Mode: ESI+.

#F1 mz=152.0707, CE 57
60.0232[1]
65.0389[4] [C5H5+ (loss of C3H5NO2)]
67.0550[3] [C5H7+ (loss of C3H3NO2)]
79.0547[2] [C6H7+ (loss of C2H3NO2)]
83.9907[1]
106.0655[3] [C7H8N+ (loss of CH2O2)]
107.0733[3] [C7H9N+•]
108.0810[11] [C7H10N+ (loss of CO2)]
113.9044[2]
124.0757[10] [C7H10NO+ (loss of CO)]
124.0860[3]
152.0707[100] [C8H10NO2+ (precursor)]
Annotation: The ion is C8H10NO2+. Class: Pyridines and derivatives. Confidence 1.00. Retention 91 s.

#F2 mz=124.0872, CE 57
66.0344[1] [C4H4N+ (loss of C2H6N2)]
83.0609[16] [C4H7N2+ (loss of C2H3N)]
96.0448[1]
107.0610[3] [C6H7N2+ (loss of NH3)]
124.0872[100] [C6H10N3+ (precursor)]
Annotation: The ion is C6H10N3+. Confidence 0.99. Retention 91 s.

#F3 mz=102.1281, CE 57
55.9406[1]
58.0657[9] [C3H8N+ (loss of C3H8)]
60.0814[46] [C3H10N+ (loss of C3H6)]
72.0210[1]
74.0608[2]
74.0969[8] [C4H12N+ (loss of C2H4)]
102.1281[100] [C6H16N+ (precursor)]
Annotation: The ion is C6H16N+. Class: Organonitrogen compounds. Confidence 1.00. Retention 90 s.

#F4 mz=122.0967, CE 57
53.0393[3] [C4H5+ (loss of C4H7N)]
79.0546[9] [C6H7+ (loss of C2H5N)]
81.0704[2] [C6H9+ (loss of C2H3N)]
94.0657[2] [C6H8N+ (loss of C2H4)]
95.0495[2]
105.0703[3] [C8H9+ (loss of NH3)]
106.0655[2] [C7H8N+ (loss of CH4)]
107.0731[3] [C7H9N+•]
122.0966[100] [C8H12N+ (precursor)]
Annotation: Likely formula C8H11N ([M+H]+, ion C8H12N+). Confidence 0.97. Retention 89 s.
Candidates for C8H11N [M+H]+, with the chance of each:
  2,4,6-Trimethylpyridine, Cc1cc(C)nc(C)c1, p=0.35
  3,5-Xylidine, Cc1cc(C)cc(N)c1, p=0.04
  2,3,6-trimethylpyridine, Cc1ccc(C)c(C)n1, p=0.03
  not listed, p=0.58

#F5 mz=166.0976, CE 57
83.0609[12] [C4H7N2+ (loss of C4H5NO)]
107.0608[3]
123.0796[2]
124.0872[100] [C6H10N3+ (loss of C2H2O)]
125.0712[5] [C6H9N2O+ (loss of C2H3N)]
166.0978[19] [C8H12N3O+ (precursor)]
Annotation: Likely formula C8H11N3O ([M+H]+, ion C8H12N3O+). Class: Organonitrogen compounds. Confidence 0.97. Retention 90 s.

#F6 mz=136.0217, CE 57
65.0391[8] [C5H5+ (loss of C2HNS)]
67.0622[2]
109.0111[22] [C6H5S+ (loss of HCN)]
119.0355[8]
121.0883[3]
136.0218[100] [C7H6NS+ (precursor)]
Annotation: The ion is C7H6NS+. Class: Benzothiazoles. Confidence 0.92. Retention 92 s.

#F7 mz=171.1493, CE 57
55.0549[36] [C4H7+]
71.0498[8] [C4H7O+]
72.0450[100] [C3H6NO+ (loss of C6H13N)]
83.0861[21] [C6H11+ (loss of C3H8N2O)]
85.1009[6] [C6H13+ (loss of C3H6N2O)]
89.0715[59] [C3H9N2O+ (loss of C6H10)]
171.1499[87] [C9H19N2O+ (precursor)]
Annotation: Likely formula C9H18N2O ([M+H]+, ion C9H19N2O+). Confidence 0.89. Retention 91 s.
Candidates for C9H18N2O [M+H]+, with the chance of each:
  3-Cyclohexyl-1,1-dimethylurea, CN(C)C(=O)NC1CCCCC1, p=0.28
  not listed, p=0.72

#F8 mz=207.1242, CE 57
56.0065[3]
66.0344[7] [C4H4N+]
83.0608[47] [C4H7N2+]
84.0448[4] [C4H6NO+]
90.9278[3]
124.0872[27] [C6H10N3+ (loss of C4H5NO)]
148.0869[18] [C8H10N3+ (loss of C2H5NO)]
156.9370[4]
165.0771[10] [C7H9N4O+ (loss of C3H6)]
165.1137[100] [C8H13N4+ (loss of C2H2O)]
166.0969[9]
207.1242[29] [C10H15N4O+ (precursor)]
Annotation: The ion is C10H15N4O+. Confidence 0.95. Retention 90 s.

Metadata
MS platform: Thermo Q Exactive HF hybrid Orbitrap
Run details: run type: blank
Study: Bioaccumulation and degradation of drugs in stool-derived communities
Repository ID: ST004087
